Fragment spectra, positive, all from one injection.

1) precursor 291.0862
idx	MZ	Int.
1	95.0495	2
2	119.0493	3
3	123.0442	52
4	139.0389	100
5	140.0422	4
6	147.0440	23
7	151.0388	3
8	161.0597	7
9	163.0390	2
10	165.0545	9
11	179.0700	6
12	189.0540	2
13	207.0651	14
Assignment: Neutral formula C15H14O6 ([M+H]+); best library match epicatechin, SMILES Oc1cc(O)c2c(c1)OC(c1ccc(O)c(O)c1)C(O)C2. The spectrum does not separate it from 3`,4,4`,5,7-Pentahydroxyflavan (Oc1cc(O)c2c(c1)OC(c1ccc(O)c(O)c1)CC2O). (Flavonoids). Observed at 1.2 min.
Peak assignments: 95.0495 C6H7O+; 119.0493 C8H7O+; 123.0442 C7H7O2+; 139.0389 C7H7O3+; 147.0440 C9H7O2+; 151.0388 C8H7O3+; 161.0597 C10H9O2+; 163.0390 C9H7O3+; 165.0545 C9H9O3+; 179.0700 C10H11O3+; 189.0540 C11H9O3+; 207.0651 C11H11O4+ loss of C4H4O2

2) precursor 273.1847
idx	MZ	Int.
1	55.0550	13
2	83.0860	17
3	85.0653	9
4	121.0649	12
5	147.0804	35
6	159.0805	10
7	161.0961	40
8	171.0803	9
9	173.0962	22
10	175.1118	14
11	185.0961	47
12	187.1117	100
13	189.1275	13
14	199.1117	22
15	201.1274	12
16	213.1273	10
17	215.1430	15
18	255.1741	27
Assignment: Unassigned. Observed at 5.0 min.

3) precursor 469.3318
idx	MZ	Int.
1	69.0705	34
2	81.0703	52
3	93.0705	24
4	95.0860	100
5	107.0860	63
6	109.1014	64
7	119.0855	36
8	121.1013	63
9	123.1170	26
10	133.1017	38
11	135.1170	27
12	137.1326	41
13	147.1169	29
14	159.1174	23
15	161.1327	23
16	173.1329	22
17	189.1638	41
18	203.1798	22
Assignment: Level 3: C30H44O4 | [M+H]+ | CC12CCC3C(C)(C)C(=O)CCC3(C)C1C(=O)CC1=C3CC(C)(C(=O)O)CCC3(C)CCC12C or isomer. Observed at 5.2 min.
Peak assignments: 69.0705 C5H9+; 81.0703 C6H9+; 93.0705 C7H9+; 95.0860 C7H11+; 107.0860 C8H11+; 109.1014 C8H13+; 119.0855 C9H11+; 121.1013 C9H13+; 123.1170 C9H15+; 133.1017 C10H13+; 135.1170 C10H15+; 147.1169 C11H15+; 159.1174 C12H15+; 161.1327 C12H17+; 173.1329 C13H17+; 189.1638 C14H21+

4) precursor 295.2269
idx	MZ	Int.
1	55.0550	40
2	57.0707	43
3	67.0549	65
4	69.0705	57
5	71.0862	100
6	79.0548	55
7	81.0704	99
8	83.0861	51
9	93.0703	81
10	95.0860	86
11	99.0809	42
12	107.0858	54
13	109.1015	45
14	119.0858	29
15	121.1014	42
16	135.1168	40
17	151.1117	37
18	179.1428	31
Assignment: [M+H]+ of FA 18:3;O, C18H30O3; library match, given at the level the spectrum supports. Compound class: fatty acid. Observed at 5.9 min.
Peak assignments: 55.0550 C4H7+; 57.0707 C4H9+; 67.0549 C5H7+; 69.0705 C5H9+; 71.0862 C5H11+; 79.0548 C6H7+; 81.0704 C6H9+; 83.0861 C6H11+; 93.0703 C7H9+; 95.0860 C7H11+; 99.0809 C6H11O+; 107.0858 C8H11+; 109.1015 C8H13+; 119.0858 C9H11+; 121.1014 C9H13+; 135.1168 C10H15+; 151.1117 C10H15O+; 179.1428 C12H19O+

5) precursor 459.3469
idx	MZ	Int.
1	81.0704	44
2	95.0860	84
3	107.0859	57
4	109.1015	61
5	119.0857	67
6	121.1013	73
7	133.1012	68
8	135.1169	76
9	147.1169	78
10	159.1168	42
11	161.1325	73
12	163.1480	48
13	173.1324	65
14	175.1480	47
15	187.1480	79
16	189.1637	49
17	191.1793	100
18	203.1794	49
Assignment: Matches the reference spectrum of Platanic acid. Formula C29H46O4, ion [M+H]+, structure CC(=O)C1CCC2(C(=O)O)CCC3(C)C(CCC4C5(C)CCC(O)C(C)(C)C5CCC43C)C12. Observed at 5.1 min.
Peak assignments: 81.0704 C6H9+; 95.0860 C7H11+; 107.0859 C8H11+; 109.1015 C8H13+; 119.0857 C9H11+; 121.1013 C9H13+; 133.1012 C10H13+; 135.1169 C10H15+; 147.1169 C11H15+; 159.1168 C12H15+; 161.1325 C12H17+; 163.1480 C12H19+; 173.1324 C13H17+; 175.1480 C13H19+; 187.1480 C14H19+; 189.1637 C14H21+; 191.1793 C14H23+; 203.1794 C15H23+

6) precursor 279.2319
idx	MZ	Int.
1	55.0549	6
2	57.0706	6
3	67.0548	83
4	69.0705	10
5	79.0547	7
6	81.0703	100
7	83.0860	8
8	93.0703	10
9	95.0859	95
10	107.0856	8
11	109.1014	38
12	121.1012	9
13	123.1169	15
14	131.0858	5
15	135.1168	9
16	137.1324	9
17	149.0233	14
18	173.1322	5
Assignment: Lipid FA 18:2;O (C18H32O3, [M+H-H2O]+), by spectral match. Observed at 5.7 min.
Peak assignments: 55.0549 C4H7+; 57.0706 C4H9+; 67.0548 C5H7+; 69.0705 C5H9+; 79.0547 C6H7+; 81.0703 C6H9+; 83.0860 C6H11+; 93.0703 C7H9+; 95.0859 C7H11+; 107.0856 C8H11+; 109.1014 C8H13+; 121.1012 C9H13+; 123.1169 C9H15+; 131.0858 C10H11+; 135.1168 C10H15+; 137.1324 C10H17+

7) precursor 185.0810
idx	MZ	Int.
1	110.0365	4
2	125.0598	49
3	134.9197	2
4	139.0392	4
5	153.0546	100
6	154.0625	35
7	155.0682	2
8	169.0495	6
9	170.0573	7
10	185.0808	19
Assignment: [M+H]+ of 3,4,5-Trimethoxyphenol (C9H12O4); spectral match. COc1cc(O)cc(OC)c1OC. Observed at 1.5 min.
Peak assignments: 125.0598 C7H9O2+ loss of C2H4O2; 139.0392 C7H7O3+ loss of C2H6O; 153.0546 C8H9O3+ loss of CH4O; 154.0625 C8H10O3+•; 185.0808 precursor

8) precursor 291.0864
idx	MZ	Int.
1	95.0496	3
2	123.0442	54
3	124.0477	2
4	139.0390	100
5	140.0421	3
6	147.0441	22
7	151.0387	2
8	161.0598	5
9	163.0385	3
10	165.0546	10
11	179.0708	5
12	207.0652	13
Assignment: [M+H]+ of epicatechin (C15H14O6); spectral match. Oc1cc(O)c2c(c1)OC(c1ccc(O)c(O)c1)C(O)C2 Alternative with the same formula: 3`,4,4`,5,7-Pentahydroxyflavan (Oc1cc(O)c2c(c1)OC(c1ccc(O)c(O)c1)CC2O). Belongs to Phenylpropanoids and polyketides > Flavonoids. Observed at 1.4 min.
Peak assignments: 95.0496 C6H7O+; 123.0442 C7H7O2+; 139.0390 C7H7O3+; 147.0441 C9H7O2+; 151.0387 C8H7O3+; 161.0598 C10H9O2+; 163.0385 C9H7O3+; 165.0546 C9H9O3+; 179.0708 C10H11O3+; 207.0652 C11H11O4+ loss of C4H4O2

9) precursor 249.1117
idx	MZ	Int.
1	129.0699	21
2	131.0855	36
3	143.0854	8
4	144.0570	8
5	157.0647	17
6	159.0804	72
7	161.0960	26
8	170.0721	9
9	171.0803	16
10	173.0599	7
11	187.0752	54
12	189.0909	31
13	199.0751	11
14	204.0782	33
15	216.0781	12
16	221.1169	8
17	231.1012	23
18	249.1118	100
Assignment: Not annotated. Observed at 2.0 min.

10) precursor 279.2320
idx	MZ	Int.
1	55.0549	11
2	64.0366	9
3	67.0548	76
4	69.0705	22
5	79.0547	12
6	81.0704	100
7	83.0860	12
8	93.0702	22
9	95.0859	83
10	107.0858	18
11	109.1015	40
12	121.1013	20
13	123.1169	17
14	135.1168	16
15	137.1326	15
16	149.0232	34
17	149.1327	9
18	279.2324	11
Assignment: Lipid FA 18:2;O (C18H32O3, [M+H-H2O]+), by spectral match. Class: fatty acid. Observed at 5.0 min.
Peak assignments: 55.0549 C4H7+; 67.0548 C5H7+; 69.0705 C5H9+; 79.0547 C6H7+; 81.0704 C6H9+; 83.0860 C6H11+; 93.0702 C7H9+; 95.0859 C7H11+; 107.0858 C8H11+; 109.1015 C8H13+; 121.1013 C9H13+; 123.1169 C9H15+; 135.1168 C10H15+; 137.1326 C10H17+; 149.1327 C11H17+; 279.2324 precursor

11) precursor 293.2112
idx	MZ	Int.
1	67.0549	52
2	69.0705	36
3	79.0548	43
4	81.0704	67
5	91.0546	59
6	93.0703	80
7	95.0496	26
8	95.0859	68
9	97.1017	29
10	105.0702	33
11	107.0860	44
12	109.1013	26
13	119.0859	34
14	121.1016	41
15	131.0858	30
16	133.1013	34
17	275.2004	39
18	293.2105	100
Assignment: Lipid FA 18:3;O2 (C18H30O4, [M+H-H2O]+), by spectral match. Class: fatty acid. Observed at 5.4 min.
Peak assignments: 67.0549 C5H7+; 69.0705 C5H9+; 79.0548 C6H7+; 81.0704 C6H9+; 91.0546 C7H7+; 93.0703 C7H9+; 95.0496 C6H7O+; 95.0859 C7H11+; 97.1017 C7H13+; 105.0702 C8H9+; 107.0860 C8H11+; 109.1013 C8H13+; 119.0859 C9H11+; 121.1016 C9H13+; 131.0858 C10H11+; 133.1013 C10H13+; 275.2004 C18H27O2+ loss of H2O; 293.2105 precursor

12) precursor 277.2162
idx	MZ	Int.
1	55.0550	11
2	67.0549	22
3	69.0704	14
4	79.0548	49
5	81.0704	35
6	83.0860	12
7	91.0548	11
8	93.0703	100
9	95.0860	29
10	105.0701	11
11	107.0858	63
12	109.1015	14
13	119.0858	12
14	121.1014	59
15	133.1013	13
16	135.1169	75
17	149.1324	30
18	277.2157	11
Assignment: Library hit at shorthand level: FA 18:3;O | C18H30O3 | [M+H-H2O]+. The places of the oxygens and of any double bond are not determined. Class: fatty acid. Observed at 5.3 min.
Peak assignments: 55.0550 C4H7+; 67.0549 C5H7+; 69.0704 C5H9+; 79.0548 C6H7+; 81.0704 C6H9+; 83.0860 C6H11+; 91.0548 C7H7+; 93.0703 C7H9+; 95.0860 C7H11+; 105.0701 C8H9+; 107.0858 C8H11+; 109.1015 C8H13+; 119.0858 C9H11+; 121.1014 C9H13+; 133.1013 C10H13+; 135.1169 C10H15+; 149.1324 C11H17+; 277.2157 precursor

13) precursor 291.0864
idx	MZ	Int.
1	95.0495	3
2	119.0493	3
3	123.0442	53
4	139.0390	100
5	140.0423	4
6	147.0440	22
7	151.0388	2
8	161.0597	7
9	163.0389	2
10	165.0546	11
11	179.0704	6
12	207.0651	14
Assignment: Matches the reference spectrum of epicatechin. Formula C15H14O6, ion [M+H]+, structure Oc1cc(O)c2c(c1)OC(c1ccc(O)c(O)c1)C(O)C2. Ambiguous: 3`,4,4`,5,7-Pentahydroxyflavan (Oc1cc(O)c2c(c1)OC(c1ccc(O)c(O)c1)CC2O) fits too. Observed at 1.5 min.
Peak assignments: 95.0495 C6H7O+; 119.0493 C8H7O+; 123.0442 C7H7O2+; 139.0390 C7H7O3+; 147.0440 C9H7O2+; 151.0388 C8H7O3+; 161.0597 C10H9O2+; 163.0389 C9H7O3+; 165.0546 C9H9O3+; 179.0704 C10H11O3+; 207.0651 C11H11O4+ loss of C4H4O2

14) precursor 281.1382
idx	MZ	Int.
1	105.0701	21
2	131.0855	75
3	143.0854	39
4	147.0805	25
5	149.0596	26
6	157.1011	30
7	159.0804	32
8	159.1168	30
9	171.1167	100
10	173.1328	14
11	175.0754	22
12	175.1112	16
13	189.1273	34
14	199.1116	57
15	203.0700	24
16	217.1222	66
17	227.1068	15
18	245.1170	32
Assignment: C15H20O5, [M+H]+: 2-(hydroxymethyl)-3-(3-oxo-5-propan-2-yl-4,5,6,7-tetrahydro-1H-2-benzofuran-4-yl)prop-2-enoic acid or an isomer (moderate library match). CC(C)C1CCC2=C(C(=O)OC2)C1C=C(CO)C(=O)O Ambiguous: Artemisitene (C=C1C(=O)OC2OC3(C)CCC4C(C)CCC1C24OO3) fits too. Belongs to Lipids and lipid-like molecules / Prenol lipids. Observed at 0.9 min.
Peak assignments: 105.0701 C8H9+; 131.0855 C10H11+; 143.0854 C11H11+; 147.0805 C10H11O+; 149.0596 C9H9O2+; 157.1011 C12H13+; 159.0804 C11H11O+; 171.1167 C13H15+; 173.1328 C13H17+; 175.0754 C11H11O2+; 175.1112 C12H15O+; 189.1273 C13H17O+ loss of C2H4O4; 199.1116 C14H15O+ loss of CH6O4; 203.0700 C12H11O3+ loss of C3H10O2; 217.1222 C14H17O2+ loss of CH2O2 + H2O; 227.1068 C15H15O2+ loss of 3 H2O; 245.1170 C15H17O3+ loss of 2 H2O

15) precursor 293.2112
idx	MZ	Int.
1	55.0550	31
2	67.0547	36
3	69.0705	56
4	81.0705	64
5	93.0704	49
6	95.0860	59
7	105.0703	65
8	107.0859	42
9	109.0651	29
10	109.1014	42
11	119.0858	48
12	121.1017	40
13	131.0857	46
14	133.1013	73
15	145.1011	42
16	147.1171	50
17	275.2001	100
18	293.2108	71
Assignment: FA 18:2;O3, C18H32O5, [M+H-2H2O]+ (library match). Observed at 5.1 min.
Peak assignments: 55.0550 C4H7+; 67.0547 C5H7+; 69.0705 C5H9+; 81.0705 C6H9+; 93.0704 C7H9+; 95.0860 C7H11+; 105.0703 C8H9+; 107.0859 C8H11+; 109.0651 C7H9O+; 109.1014 C8H13+; 119.0858 C9H11+; 121.1017 C9H13+; 131.0857 C10H11+; 133.1013 C10H13+; 145.1011 C11H13+; 147.1171 C11H15+; 275.2001 C18H27O2+ loss of H2O; 293.2108 precursor

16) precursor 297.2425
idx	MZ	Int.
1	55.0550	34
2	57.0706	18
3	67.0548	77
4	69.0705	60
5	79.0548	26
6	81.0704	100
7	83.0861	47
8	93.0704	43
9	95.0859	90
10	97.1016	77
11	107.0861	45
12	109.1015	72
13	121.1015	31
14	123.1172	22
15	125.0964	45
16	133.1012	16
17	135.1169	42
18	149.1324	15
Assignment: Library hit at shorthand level: FA 18:2;O | C18H32O3 | [M+H]+. Only the carbons, unsaturation and extra oxygens of the chain are known. Observed at 5.0 min.
Peak assignments: 55.0550 C4H7+; 57.0706 C4H9+; 67.0548 C5H7+; 69.0705 C5H9+; 79.0548 C6H7+; 81.0704 C6H9+; 83.0861 C6H11+; 93.0704 C7H9+; 95.0859 C7H11+; 97.1016 C7H13+; 107.0861 C8H11+; 109.1015 C8H13+; 121.1015 C9H13+; 123.1172 C9H15+; 125.0964 C8H13O+; 133.1012 C10H13+; 135.1169 C10H15+; 149.1324 C11H17+

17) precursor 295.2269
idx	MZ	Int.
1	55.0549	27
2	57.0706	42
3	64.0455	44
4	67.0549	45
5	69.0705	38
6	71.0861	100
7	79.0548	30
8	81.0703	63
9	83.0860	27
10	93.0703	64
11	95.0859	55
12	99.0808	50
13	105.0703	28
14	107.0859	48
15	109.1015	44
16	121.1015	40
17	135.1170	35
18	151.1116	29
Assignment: Lipid FA 18:3;O (C18H30O3, [M+H]+), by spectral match. The places of the oxygens and of any double bond are not determined. Observed at 5.9 min.
Peak assignments: 55.0549 C4H7+; 57.0706 C4H9+; 67.0549 C5H7+; 69.0705 C5H9+; 71.0861 C5H11+; 79.0548 C6H7+; 81.0703 C6H9+; 83.0860 C6H11+; 93.0703 C7H9+; 95.0859 C7H11+; 99.0808 C6H11O+; 105.0703 C8H9+; 107.0859 C8H11+; 109.1015 C8H13+; 121.1015 C9H13+; 135.1170 C10H15+; 151.1116 C10H15O+

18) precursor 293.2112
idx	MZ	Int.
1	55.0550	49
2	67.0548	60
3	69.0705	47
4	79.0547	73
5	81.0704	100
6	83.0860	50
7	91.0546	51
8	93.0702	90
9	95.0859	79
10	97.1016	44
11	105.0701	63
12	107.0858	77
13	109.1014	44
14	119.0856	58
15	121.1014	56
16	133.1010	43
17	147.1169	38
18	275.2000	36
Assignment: Lipid FA 18:3;O2 (C18H30O4, [M+H-H2O]+), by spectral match. Only the carbons, unsaturation and extra oxygens of the chain are known. Belongs to fatty acid. Observed at 5.4 min.
Peak assignments: 55.0550 C4H7+; 67.0548 C5H7+; 69.0705 C5H9+; 79.0547 C6H7+; 81.0704 C6H9+; 83.0860 C6H11+; 91.0546 C7H7+; 93.0702 C7H9+; 95.0859 C7H11+; 97.1016 C7H13+; 105.0701 C8H9+; 107.0858 C8H11+; 109.1014 C8H13+; 119.0856 C9H11+; 121.1014 C9H13+; 133.1010 C10H13+; 147.1169 C11H15+; 275.2000 C18H27O2+ loss of H2O

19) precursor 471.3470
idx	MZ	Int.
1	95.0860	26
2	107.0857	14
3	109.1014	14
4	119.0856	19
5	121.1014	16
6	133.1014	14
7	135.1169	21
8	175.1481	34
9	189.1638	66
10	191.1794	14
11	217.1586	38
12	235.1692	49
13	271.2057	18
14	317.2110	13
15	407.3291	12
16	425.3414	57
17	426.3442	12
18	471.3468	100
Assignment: Tentative: enoxolone (C30H46O4, [M+H]+), C12(C)CCC(O)C(C)(C)C1CCC1(C)C2C(=O)C=C2C3CC(C)(C(=O)O)CCC3(C)CCC21C, or a close isomer. Could also be CC1(C(=O)O)CCC2(C)CCC3(C)C(=C2C1)CC(=O)C1C2(C)CCC(O)C(C)(C)C2CCC13C. Observed at 5.7 min.
Peak assignments: 95.0860 C7H11+; 107.0857 C8H11+; 109.1014 C8H13+; 119.0856 C9H11+; 121.1014 C9H13+; 133.1014 C10H13+; 135.1169 C10H15+; 175.1481 C13H19+; 189.1638 C14H21+; 191.1794 C14H23+; 217.1586 C15H21O+; 235.1692 C15H23O2+; 271.2057 C19H27O+; 317.2110 C20H29O3+; 425.3414 C29H45O2+ loss of CH2O2; 471.3468 precursor

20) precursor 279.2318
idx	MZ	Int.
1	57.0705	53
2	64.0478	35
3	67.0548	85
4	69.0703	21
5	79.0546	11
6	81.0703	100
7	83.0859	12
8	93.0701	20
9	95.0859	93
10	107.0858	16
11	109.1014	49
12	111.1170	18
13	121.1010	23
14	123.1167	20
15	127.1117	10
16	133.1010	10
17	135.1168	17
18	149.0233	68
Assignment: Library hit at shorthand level: FA 18:2;O | C18H32O3 | [M+H-H2O]+. Compound class: fatty acid. Observed at 5.6 min.
Peak assignments: 57.0705 C4H9+; 67.0548 C5H7+; 69.0703 C5H9+; 79.0546 C6H7+; 81.0703 C6H9+; 83.0859 C6H11+; 93.0701 C7H9+; 95.0859 C7H11+; 107.0858 C8H11+; 109.1014 C8H13+; 121.1010 C9H13+; 123.1167 C9H15+; 133.1010 C10H13+; 135.1168 C10H15+

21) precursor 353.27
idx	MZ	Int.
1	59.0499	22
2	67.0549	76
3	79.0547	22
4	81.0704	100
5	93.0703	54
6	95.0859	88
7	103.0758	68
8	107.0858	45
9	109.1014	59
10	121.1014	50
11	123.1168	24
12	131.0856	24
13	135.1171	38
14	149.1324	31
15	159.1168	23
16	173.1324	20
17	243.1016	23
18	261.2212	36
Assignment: MG 18:3, C21H36O4, [M+H]+ (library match). Belongs to monoacylglycerol. Observed at 5.1 min.
Peak assignments: 59.0499 C3H7O+; 67.0549 C5H7+; 79.0547 C6H7+; 81.0704 C6H9+; 93.0703 C7H9+; 95.0859 C7H11+; 107.0858 C8H11+; 109.1014 C8H13+; 121.1014 C9H13+; 123.1168 C9H15+; 131.0856 C10H11+; 135.1171 C10H15+; 149.1324 C11H17+; 159.1168 C12H15+; 173.1324 C13H17+; 261.2212 C18H29O+ loss of C3H8O3

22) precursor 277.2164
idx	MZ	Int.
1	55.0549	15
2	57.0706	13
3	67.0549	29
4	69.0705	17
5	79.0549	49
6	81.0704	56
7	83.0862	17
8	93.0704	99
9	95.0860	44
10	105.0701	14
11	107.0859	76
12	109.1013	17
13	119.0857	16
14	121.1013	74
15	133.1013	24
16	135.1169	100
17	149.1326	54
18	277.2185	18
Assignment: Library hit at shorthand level: FA 18:3;O | C18H30O3 | [M+H-H2O]+. The places of the oxygens and of any double bond are not determined. Belongs to fatty acid. Observed at 5.2 min.
Peak assignments: 55.0549 C4H7+; 57.0706 C4H9+; 67.0549 C5H7+; 69.0705 C5H9+; 79.0549 C6H7+; 81.0704 C6H9+; 83.0862 C6H11+; 93.0704 C7H9+; 95.0860 C7H11+; 105.0701 C8H9+; 107.0859 C8H11+; 109.1013 C8H13+; 119.0857 C9H11+; 121.1013 C9H13+; 133.1013 C10H13+; 135.1169 C10H15+; 149.1326 C11H17+; 277.2185 precursor

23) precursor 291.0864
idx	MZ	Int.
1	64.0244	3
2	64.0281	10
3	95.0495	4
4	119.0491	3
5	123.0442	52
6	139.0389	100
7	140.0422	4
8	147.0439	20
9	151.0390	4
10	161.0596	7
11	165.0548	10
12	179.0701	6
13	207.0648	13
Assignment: epicatechin, C15H14O6, [M+H]+, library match (level 2). SMILES Oc1cc(O)c2c(c1)OC(c1ccc(O)c(O)c1)C(O)C2 Alternative with the same formula: 3`,4,4`,5,7-Pentahydroxyflavan (Oc1cc(O)c2c(c1)OC(c1ccc(O)c(O)c1)CC2O). (Phenylpropanoids and polyketides > Flavonoids). Observed at 1.6 min.
Peak assignments: 95.0495 C6H7O+; 119.0491 C8H7O+; 123.0442 C7H7O2+; 139.0389 C7H7O3+; 147.0439 C9H7O2+; 151.0390 C8H7O3+; 161.0596 C10H9O2+; 165.0548 C9H9O3+; 179.0701 C10H11O3+; 207.0648 C11H11O4+ loss of C4H4O2

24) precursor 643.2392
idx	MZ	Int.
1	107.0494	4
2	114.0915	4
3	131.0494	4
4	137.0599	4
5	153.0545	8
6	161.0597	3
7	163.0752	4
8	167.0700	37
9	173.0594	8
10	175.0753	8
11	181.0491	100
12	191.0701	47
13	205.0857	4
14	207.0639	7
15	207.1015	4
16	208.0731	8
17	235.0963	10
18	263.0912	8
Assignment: C33H38O13, seen as [M+H]+. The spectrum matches HDPP-syringaresinol, COc1cc(C(=O)C(CO)Oc2c(OC)cc(C3OCC4C(c5cc(OC)c(O)c(OC)c5)OCC34)cc2OC)cc(OC)c1O (MSI level 2). Observed at 3.4 min.
Peak assignments: 107.0494 C7H7O+; 131.0494 C9H7O+; 137.0599 C8H9O2+; 153.0545 C8H9O3+ (*c1cc(OC)c(O)c(OC)c1); 161.0597 C10H9O2+; 163.0752 C10H11O2+; 167.0700 C9H11O3+; 173.0594 C11H9O2+; 175.0753 C11H11O2+; 181.0491 C9H9O4+ (*C(=O)c1cc(OC)c(O)c(OC)c1); 191.0701 C11H11O3+; 205.0857 C12H13O3+; 235.0963 C13H15O4+; 263.0912 C14H15O5+

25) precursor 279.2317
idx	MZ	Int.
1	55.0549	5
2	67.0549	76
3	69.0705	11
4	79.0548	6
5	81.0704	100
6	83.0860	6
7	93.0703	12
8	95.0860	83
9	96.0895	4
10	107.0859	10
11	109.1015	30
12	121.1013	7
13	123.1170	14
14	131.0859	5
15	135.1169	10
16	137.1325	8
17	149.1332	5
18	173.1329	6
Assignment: FA 18:3, C18H30O2, [M+H]+ (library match). Belongs to fatty acid. Observed at 5.7 min.
Peak assignments: 55.0549 C4H7+; 67.0549 C5H7+; 69.0705 C5H9+; 79.0548 C6H7+; 81.0704 C6H9+; 83.0860 C6H11+; 93.0703 C7H9+; 95.0860 C7H11+; 107.0859 C8H11+; 109.1015 C8H13+; 121.1013 C9H13+; 123.1170 C9H15+; 131.0859 C10H11+; 135.1169 C10H15+; 137.1325 C10H17+; 149.1332 C11H17+

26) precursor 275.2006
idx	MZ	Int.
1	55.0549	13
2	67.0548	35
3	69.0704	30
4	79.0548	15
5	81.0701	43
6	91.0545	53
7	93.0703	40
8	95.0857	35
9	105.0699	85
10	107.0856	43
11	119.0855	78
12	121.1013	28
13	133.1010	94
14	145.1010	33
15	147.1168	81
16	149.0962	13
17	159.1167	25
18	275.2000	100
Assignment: C18H28O3, seen as [M+H-H2O]+: FA 18:4;O. (fatty acid). Observed at 3.4 min.
Peak assignments: 55.0549 C4H7+; 67.0548 C5H7+; 69.0704 C5H9+; 79.0548 C6H7+; 81.0701 C6H9+; 91.0545 C7H7+; 93.0703 C7H9+; 95.0857 C7H11+; 105.0699 C8H9+; 107.0856 C8H11+; 119.0855 C9H11+; 121.1013 C9H13+; 133.1010 C10H13+; 145.1010 C11H13+; 147.1168 C11H15+; 149.0962 C10H13O+; 159.1167 C12H15+; 275.2000 precursor

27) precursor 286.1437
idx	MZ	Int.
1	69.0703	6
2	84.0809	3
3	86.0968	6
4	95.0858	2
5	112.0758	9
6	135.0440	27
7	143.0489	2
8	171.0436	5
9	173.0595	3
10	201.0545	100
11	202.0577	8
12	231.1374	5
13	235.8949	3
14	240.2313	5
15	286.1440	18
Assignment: Piperine, C17H19NO3, [M+H]+, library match (level 2). SMILES O=C(C=CC=Cc1ccc2c(c1)OCO2)N1CCCCC1 No standard was run, so an isomer is possible. Compound class: Alkaloids and derivatives. Observed at 4.5 min.
Peak assignments: 69.0703 C5H9+; 84.0809 C5H10N+ tetrahydropyridinium (piperidine type); 86.0968 C5H12N+ (*N1CCCCC1); 112.0758 C6H10NO+ (*C(=O)N1CCCCC1); 135.0440 C8H7O2+; 143.0489 C10H7O+; 171.0436 C11H7O2+; 173.0595 C11H9O2+ (*C=CC=Cc1ccc2c(c1)OCO2); 201.0545 C12H9O3+ (*C(=O)C=CC=Cc1ccc2c(c1)OCO2); 286.1440 precursor

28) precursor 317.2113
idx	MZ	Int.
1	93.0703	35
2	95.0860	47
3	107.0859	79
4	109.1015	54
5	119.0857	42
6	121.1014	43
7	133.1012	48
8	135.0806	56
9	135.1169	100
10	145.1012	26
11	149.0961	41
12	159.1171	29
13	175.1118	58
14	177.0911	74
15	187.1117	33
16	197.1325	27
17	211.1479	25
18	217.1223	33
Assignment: [M+H]+ of C20H28O3. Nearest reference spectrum 7-ethenyl-1,4a,7-trimethyl-6-oxo-2,3,4,8,8a,9,10,10a-octahydrophenanthrene-1-carboxylic acid, C=CC1(C)CC2CCC3C(C)(C(=O)O)CCCC3(C)C2=CC1=O; the fit is partial, so an isomer is as likely. Ambiguous: 3,8,12,16-tetramethyl-7,18-dioxatricyclo[13.3.0.06,8]octadeca-2,11,15-trien-17-one (CC1=CCCC2(C)OC2CCC(C)=CC2OC(=O)C(C)=C2CC1) fits too. Belongs to Lipids and lipid-like molecules > Prenol lipids. Observed at 4.3 min.
Peak assignments: 93.0703 C7H9+; 95.0860 C7H11+; 107.0859 C8H11+; 109.1015 C8H13+; 119.0857 C9H11+; 121.1014 C9H13+; 133.1012 C10H13+; 135.0806 C9H11O+; 135.1169 C10H15+; 145.1012 C11H13+; 149.0961 C10H13O+; 159.1171 C12H15+; 175.1118 C12H15O+; 197.1325 C15H17+

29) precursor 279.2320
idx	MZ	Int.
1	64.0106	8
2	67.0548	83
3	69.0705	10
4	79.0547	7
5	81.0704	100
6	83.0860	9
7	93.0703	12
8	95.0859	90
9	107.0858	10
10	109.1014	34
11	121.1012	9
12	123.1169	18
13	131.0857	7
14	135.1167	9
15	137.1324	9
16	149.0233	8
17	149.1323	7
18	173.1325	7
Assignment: FA 18:3, C18H30O2, [M+H]+ (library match). (fatty acid). Observed at 5.8 min.
Peak assignments: 67.0548 C5H7+; 69.0705 C5H9+; 79.0547 C6H7+; 81.0704 C6H9+; 83.0860 C6H11+; 93.0703 C7H9+; 95.0859 C7H11+; 107.0858 C8H11+; 109.1014 C8H13+; 121.1012 C9H13+; 123.1169 C9H15+; 131.0857 C10H11+; 135.1167 C10H15+; 137.1324 C10H17+; 149.1323 C11H17+

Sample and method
Species: Euphorbiaceae
Mass spectrometer: Q-Exactive Plus
Preparation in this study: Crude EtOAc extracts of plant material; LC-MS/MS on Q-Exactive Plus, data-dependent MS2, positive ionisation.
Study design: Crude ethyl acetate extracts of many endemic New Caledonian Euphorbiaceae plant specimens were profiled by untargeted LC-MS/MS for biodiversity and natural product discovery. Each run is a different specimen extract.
Material: plant crude extract
Setting: New Caledonia
Method: Q-Exactive Plus, ddMS2, positive mode
Extract: ethyl acetate
Study: New Caledonian Euphorbiaceae part2
Repository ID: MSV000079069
